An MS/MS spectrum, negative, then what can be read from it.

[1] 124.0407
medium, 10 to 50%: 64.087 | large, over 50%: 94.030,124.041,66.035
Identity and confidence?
C6H6NO2-; most likely C6H7NO2 as [M-H]-. No structure assigned. Retention 8.2 min. CE 40.
Assigned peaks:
- 124.041 precursor
- 94.030 C5H4NO- (loss of CH2O)
- 66.035 C4H4N- (loss of C2H2O2)
Candidates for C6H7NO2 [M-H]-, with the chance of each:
- 5-(hydroxymethyl)-1H-pyrrole-2-carbaldehyde, O=Cc1ccc(CO)[nH]1 10%
- 4-(hydroxymethyl)-1H-pyrrole-2-carbaldehyde, O=Cc1cc(CO)c[nH]1 10%
- 3-(hydroxymethyl)-1H-pyrrole-2-carbaldehyde, O=Cc1[nH]ccc1CO 4%
- 2-hydroxy-1-(1H-pyrrol-3-yl)ethanone, O=C(CO)c1cc[nH]c1 4%
- not listed 72%

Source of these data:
Organism or sample type: Mus musculus
MS platform: Thermo Q Exactive HF hybrid Orbitrap
Study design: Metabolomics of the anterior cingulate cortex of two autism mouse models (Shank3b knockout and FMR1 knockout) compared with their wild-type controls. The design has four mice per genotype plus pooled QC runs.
Genotype: wild type
Strain: C57 (wild-type control for Shank3b)
Material: anterior cingulate cortex
Sample: sample source: Anterior Cingulate Cortex; treatment: WT
Project: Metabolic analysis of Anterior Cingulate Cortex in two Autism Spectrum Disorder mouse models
